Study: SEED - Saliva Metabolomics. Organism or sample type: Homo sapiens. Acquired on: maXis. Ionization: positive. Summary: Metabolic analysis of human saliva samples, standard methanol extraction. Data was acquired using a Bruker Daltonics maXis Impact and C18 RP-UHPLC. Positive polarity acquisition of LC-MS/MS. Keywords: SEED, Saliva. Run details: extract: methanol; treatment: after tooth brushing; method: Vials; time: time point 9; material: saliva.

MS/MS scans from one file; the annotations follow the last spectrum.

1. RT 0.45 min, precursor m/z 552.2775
WEAK at m/z 495.257 [C22H35N6O7+ (C2H3NO lost)] 302.154 226.120 [C10H16N3O3+] 204.099 195.114 [C10H15N2O2+] 156.085 70.065 [C4H8N+].
MEDIUM at m/z 552.277 [C24H38N7O8+ precursor] 399.207 301.151 [C12H21N4O5+] 252.135 [C12H18N3O3+].
STRONG at m/z 398.204 155.082 127.087 [C6H11N2O+].
2. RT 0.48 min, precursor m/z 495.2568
MEDIUM at m/z 399.207 226.120 [C10H16N3O3+] 204.099 [C7H14N3O4+] 195.114 [C10H15N2O2+] 187.072 126.055 [C6H8NO2+] 98.060 [C5H8NO+].
STRONG at m/z 495.257 [C22H35N6O7+ precursor] 398.204 [C17H28N5O6+ (C5H7NO lost)] 341.183 301.152 [C12H21N4O5+ (C10H14N2O2 lost)] 244.130 [C10H18N3O4+] 155.082 127.087 [C6H11N2O+].
3. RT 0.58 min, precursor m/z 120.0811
WEAK at m/z 102.047 95.049 93.070 92.059 81.035 80.051 78.042.
MEDIUM at m/z 120.081 [C8H10N+ precursor] 118.066 105.046 104.057.
STRONG at m/z 103.055 [C8H7+ (NH3 lost)] 91.054 [C7H7+ (CH3N lost)] 77.039 [C6H5+ (C2H5N lost)].
4. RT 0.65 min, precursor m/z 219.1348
WEAK at m/z 178.062 167.092 156.034 146.065 137.060 [C8H9O2+ (CH10N2O2 lost)] 128.107 [C7H14NO+ (C2H5NO3 lost)] 87.100 70.066 [C4H8N+ (C5H11NO4 lost)] 60.045 [C2H6NO+ (C7H13NO3 lost)].
MEDIUM at m/z 173.129 [C8H17N2O2+ (CH2O2 lost)] 132.102 [C6H14NO2+ (C3H5NO2 lost)] 110.072.
STRONG at m/z 122.058 86.097 [C5H12N+ (C4H7NO4 lost)].
5. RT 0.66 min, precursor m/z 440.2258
WEAK at m/z 343.173 [C13H23N6O5+ (C5H7NO lost)] 251.115 [C11H15N4O3+ (C7H15N3O3 lost)] 226.119 [C10H16N3O3+] 155.082 112.087 [C5H10N3+] 110.072 [C5H8N3+] 70.065 [C4H8N+].
MEDIUM at m/z 268.142 [C11H18N5O3+ (C7H12N2O3 lost)] 240.147 209.093 [C10H13N2O3+] 127.087 [C6H11N2O+] 116.071 [C5H10NO2+].
STRONG at m/z 440.225 [C18H30N7O6+ precursor] 173.093 [C7H13N2O3+].
6. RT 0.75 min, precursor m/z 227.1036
WEAK at m/z 227.103 [C10H15N2O4+ precursor] 209.093 [C10H13N2O3+ (H2O lost)] 181.098 [C9H13N2O2+ (CH2O2 lost)] 131.001 117.076 110.071 109.075 100.078 98.060 93.045 85.048.
STRONG at m/z 116.071 [C5H10NO2+ (C5H5NO2 lost)] 84.045 [C4H6NO+ (*C1CCC(=O)N1)] 70.065 [C4H8N+ pyrrolinium (proline/pyrrolidine immonium)].
7. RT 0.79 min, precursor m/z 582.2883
MEDIUM at m/z 582.287 [C25H40N7O9+ precursor] 467.226 353.147 [C15H21N4O6+] 311.180 311.136 273.120 252.135 [C12H18N3O3+] 216.098 214.127 127.087 [C6H11N2O+].
STRONG at m/z 367.198 310.177 213.124 [C10H17N2O3+] 155.082.
8. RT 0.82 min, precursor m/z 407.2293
WEAK at m/z 311.180 70.065 [C4H8N+].
MEDIUM at m/z 407.229 [C20H31N4O5+ precursor] 214.127 195.114 [C10H15N2O2+] 167.119 [C9H15N2O+] 126.055 [C6H8NO2+] 116.071 [C5H10NO2+] 98.060 [C5H8NO+].
STRONG at m/z 310.177 [C15H24N3O4+ (C5H7NO lost)] 213.124 [C10H17N2O3+ (C10H14N2O2 lost)].
9. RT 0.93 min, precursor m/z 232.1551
WEAK at m/z 138.929 136.931 129.078 100.077 [C5H10NO+ (C6H12O3 lost)] 91.055 [C7H7+ (C4H15NO4 lost)] 86.096 [C5H12N+ (C6H10O4 lost)] 84.082 [C5H10N+ (C6H12O4 lost)] 83.062 81.046.
MEDIUM at m/z 144.102 [C7H14NO2+ (C4H8O2 lost)] 110.072.
STRONG at m/z 85.028 [C4H5O2+ (C7H17NO2 lost)].
10. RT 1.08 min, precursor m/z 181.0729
WEAK at m/z 139.070 137.084 [C6H9N4+ (CO2 lost)] 109.040 [C5H5N2O+ (C2H4N2O lost)].
MEDIUM at m/z 163.062 [C7H7N4O+ (H2O lost)] 135.068 [C6H7N4+ (CH2O2 lost)] 130.040 123.044 122.059 113.036 [C4H5N2O2+ (C3H4N2 lost)] 110.071 [C5H8N3+ (C2HNO2 lost)] 108.056 [C5H6N3+ (C2H3NO2 lost)] 102.035.
STRONG at m/z 181.072 [C7H9N4O2+ precursor] 138.067 [C6H8N3O+ (HNCO lost)].
11. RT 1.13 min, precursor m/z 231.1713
WEAK at m/z 155.080 138.054 116.072 [C5H10NO2+ (C6H13NO lost)] 110.072 73.084.
MEDIUM at m/z 132.103 [C6H14NO2+ (C5H9NO lost)] 127.088 [C6H11N2O+ (C5H12O2 lost)] 86.097 [C5H12N+ (C6H11NO3 lost)] 70.065 [C4H8N+ (C7H15NO3 lost)].
STRONG at m/z 72.081 [C4H10N+ (C7H13NO3 lost)].
12. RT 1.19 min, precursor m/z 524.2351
WEAK at m/z 392.182 277.155 [C15H21N2O3+] 251.103 [C12H15N2O4+] 250.164 230.078 [C8H12N3O5+] 213.051 [C8H9N2O5+].
MEDIUM at m/z 279.098 [C13H15N2O5+] 248.088 [C8H14N3O6+] 231.062 [C8H11N2O6+] 137.079 133.061 [C4H9N2O3+] 86.097 [C5H12N+].
STRONG at m/z 249.160 [C14H21N2O2+] 136.076 [C8H10NO+].
13. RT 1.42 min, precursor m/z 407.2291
MEDIUM at m/z 380.230 310.177 [C15H24N3O4+ (C5H7NO lost)] 195.113 [C10H15N2O2+] 167.118 [C9H15N2O+] 147.077 [C5H11N2O3+] 84.081 [C5H10N+].
STRONG at m/z 283.177 [C13H23N4O3+ (C7H8O2 lost)] 244.130 [C10H18N3O4+ (C10H13NO lost)] 213.124 [C10H17N2O3+ (C10H14N2O2 lost)] 186.125 [C8H16N3O2+] 129.102 [C6H13N2O+] 126.056 [C6H8NO2+] 98.060 [C5H8NO+] 70.065 [C4H8N+].
14. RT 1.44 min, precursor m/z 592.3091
WEAK at m/z 156.086 147.077 [C5H11N2O3+].
MEDIUM at m/z 592.308 [C27H42N7O8+ precursor] 439.239 349.189 342.185 195.113 [C10H15N2O2+] 127.087 [C6H11N2O+] 126.056 [C6H8NO2+].
STRONG at m/z 438.234 341.184 252.135 [C12H18N3O3+] 244.130 155.082.
15. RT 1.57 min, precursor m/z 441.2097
MEDIUM at m/z 381.232 380.231 284.181 245.133 186.125 [C8H16N3O2+] 147.077 [C5H11N2O3+] 128.090 126.055 [C6H8NO2+] 70.065 [C4H8N+].
STRONG at m/z 283.177 244.130 [C10H18N3O4+ (C8H11N3O3 lost)] 155.082 129.103 [C6H13N2O+] 127.087 [C6H11N2O+].
16. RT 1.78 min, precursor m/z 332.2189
WEAK at m/z 227.175 219.134 [C9H19N2O4+ (C6H11NO lost)] 201.124 200.185 195.113 173.093 136.076 116.071 87.100 70.065.
MEDIUM at m/z 254.162.
STRONG at m/z 199.181 [C11H23N2O+ (C4H7NO4 lost)] 86.097 [C5H12N+].
17. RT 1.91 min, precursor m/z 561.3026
WEAK at m/z 558.289 196.116.
MEDIUM at m/z 465.254 464.250 [C22H34N5O6+ (C5H7NO lost)] 368.203 271.148 195.114 [C10H15N2O2+] 173.093 [C7H13N2O3+] 167.119 [C9H15N2O+] 126.055 [C6H8NO2+] 98.060 [C5H8NO+].
STRONG at m/z 561.304 [C27H41N6O7+ precursor] 367.199 270.146 [C12H20N3O4+].
18. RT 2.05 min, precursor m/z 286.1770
WEAK at m/z 230.156 223.142 173.093 [C7H13N2O3+ (C6H11NO lost)] 128.069 110.070 109.077 86.096 [C5H12N+] 71.069.
MEDIUM at m/z 132.103 [C6H14NO2+ (C7H10N2O2 lost)] 116.073 [C5H10NO2+ (C8H14N2O2 lost)].
STRONG at m/z 229.155 [C11H21N2O3+ (C2H3NO lost)] 155.082 127.087 [C6H11N2O+ (C7H13NO3 lost)] 70.066 [C4H8N+].
19. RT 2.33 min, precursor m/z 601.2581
WEAK at m/z 244.130 [C10H18N3O4+] 240.099 [C10H14N3O4+].
MEDIUM at m/z 420.185 310.139 293.114 275.102 247.107 [C13H15N2O3+] 182.081 [C9H12NO3+] 155.081 137.078 127.086 [C6H11N2O+].
STRONG at m/z 292.128 181.097 [C9H13N2O2+] 136.075 [C8H10NO+].
20. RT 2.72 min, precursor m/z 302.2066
WEAK at m/z 231.170 [C11H23N2O3+ (C3H5NO lost)] 195.111 185.165 185.129 [C9H17N2O2+ (C5H11NO2 lost)] 158.136 126.054 120.081 [C8H10N+ (C6H18N2O4 lost)] 89.060 87.098 72.080 [C4H10N+] 70.065.
MEDIUM at m/z 110.072 [C5H8N3+ (C9H20O4 lost)].
STRONG at m/z 157.133 [C8H17N2O+ (C6H11NO3 lost)] 86.096 [C5H12N+].

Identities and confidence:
1 (552.2775): Ion C24H38N7O8+, likely [M+H]+ of C24H37N7O8; structure open. Class: Polypeptides. (p = 0.98).
Chance of each structure for C24H37N7O8 [M+H]+: NCC(=O)N1CCCC1C(=O)N1CCCC1C(=O)N1CCCC1C(=O)NC(CCC(N)=O)C(=O)NCC(=O)O (in silico): 22% | other: 78%
2 (495.2568): Ion C22H35N6O7+, likely [M+H]+ of C22H34N6O7; structure open. Class: Polypeptides. (p = 0.99)
3 (120.0811): Composition C8H10N+; not identified further. (p = 1.00)
4 (219.1348): Ion C9H19N2O4+, likely [M+H]+ of C9H18N2O4; structure open. Class: Carboxylic acids and derivatives. (p = 0.96).
Chance of each structure for C9H18N2O4 [M+H]+: Serylleucine, CC(C)CC(NC(=O)C(N)CO)C(=O)O: 17% | other: 83%
5 (440.2258): Ion C18H30N7O6+, likely [M+H]+ of C18H29N7O6; structure open. Class: Polypeptides.
Chance of each structure for C18H29N7O6 [M+H]+: N=C(N)NCCCC(NC(=O)C1CCC(=O)N1)C(=O)NCC(=O)N1CCCC1C(=O)O (in silico): 21% | other: 79%
6 (227.1036): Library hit: PyroGlu-Pro; C10H14N2O4; [M+H]+; O=C1CCC(C(=O)N2CCCC2C(=O)O)N1. Compound class: Organic acids and derivatives > Carboxylic acids and derivatives.
7 (582.2883): Ion C25H40N7O9+, likely [M+H]+ of C25H39N7O9; structure open.
Chance of each structure for C25H39N7O9 [M+H]+: NC(=O)CCC(NC(=O)C(N)CO)C(=O)NCC(=O)N1CCCC1C(=O)N1CCCC1C(=O)N1CCCC1C(=O)O (in silico): 22% | other: 78%
8 (407.2293): Ion C20H31N4O5+, likely [M+H]+ of C20H30N4O5; structure open.
Chance of each structure for C20H30N4O5 [M+H]+: O=C(O)C1CCCN1C(=O)C1CCCN1C(=O)C1CCCN1C(=O)C1CCCN1 (in silico): 22% | O=C(OC(=O)C1CCCN1C(=O)C1CCCN1)C1CCCN1C(=O)C1CCCN1: 4% | other: 74%
9 (232.1551): Composition C11H22NO4+; not identified further. Class: Fatty Acyls. (p = 1.00)
10 (181.0729): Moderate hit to Theobromine, Cn1cnc2c1c(=O)[nH]c(=O)n2C; C7H8N4O2 as [M+H]+. The formula is firmer than the structure.
11 (231.1713): Composition C11H23N2O3+; not identified further. Class: Carboxylic acids and derivatives.
12 (524.2351): Ion C23H34N5O9+, likely [M+H]+ of C23H33N5O9; structure open.
13 (407.2291): Ion C20H31N4O5+, likely [M+H]+ of C20H30N4O5; structure open. (p = 0.95).
Chance of each structure for C20H30N4O5 [M+H]+: O=C(O)C1CCCN1C(=O)C1CCCN1C(=O)C1CCCN1C(=O)C1CCCN1 (in silico): 17% | O=C(OC(=O)C1CCCN1C(=O)C1CCCN1)C1CCCN1C(=O)C1CCCN1: 10% | other: 73%
14 (592.3091): Ion C27H42N7O8+, likely [M+H]+ of C27H41N7O8; structure open. Class: Polypeptides.
Chance of each structure for C27H41N7O8 [M+H]+: NCC(=O)N1CCCC1C(=O)N1CCCC1C(=O)N1CCCC1C(=O)N1CCCC1C(=O)NC(CCC(N)=O)C(=O)O (in silico): 20% | other: 80%
15 (441.2097): Ion C18H29N6O7+, likely [M+H]+ of C18H28N6O7; structure open.
Chance of each structure for C18H28N6O7 [M+H]+: NC(=O)CCC(NC(=O)C1CCCN1C(=O)C1CCCN1C(=O)CNC(N)=O)C(=O)O (in silico): 17% | other: 83%
16 (332.2189): Ion C15H30N3O5+, likely [M+H]+ of C15H29N3O5; structure open. Class: Polypeptides.
17 (561.3026): Ion C27H41N6O7+, likely [M+H]+ of C27H40N6O7; structure open. Class: Polypeptides. (p = 0.96).
Chance of each structure for C27H40N6O7 [M+H]+: O=C(O)CNC(=O)C1CCCN1C(=O)C1CCCN1C(=O)C1CCCN1C(=O)C1CCCN1C(=O)C1CCCN1 (in silico): 20% | O=C(O)C1CCCN1C(=O)CNC(=O)C1CCCN1C(=O)C1CCCN1C(=O)C1CCCN1C(=O)C1CCCN1 (in silico): 3% | other: 77%
18 (286.1770): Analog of diprotin A (CCC(C)C(N)C(=O)N1CCCC1C(=O)NC(C(=O)O)C(C)CC); mass difference -56.0626, -C4H8. Formula C13H23N3O4, [M+H]+. The link is tentative.
19 (601.2581): Ion C28H37N6O9+, likely [M+H]+ of C28H36N6O9; structure open. Class: Polypeptides.
Chance of each structure for C28H36N6O9 [M+H]+: NC(=O)CCC(NC(=O)C(N)Cc1ccc(O)cc1)C(=O)NC(CCC(N)=O)C(=O)NC(Cc1ccc(O)cc1)C(=O)O (in silico): 22% | other: 78%
20 (302.2066): Ion C14H28N3O4+, likely [M+H]+ of C14H27N3O4; structure open.
Chance of each structure for C14H27N3O4 [M+H]+: Ala-Leu-Val, CC(C)CC(NC(=O)C(C)N)C(=O)NC(C(=O)O)C(C)C: 6% | Ala-Ile-Val, CCC(C)C(NC(=O)C(C)N)C(=O)NC(C(=O)O)C(C)C: 4% | other: 90%
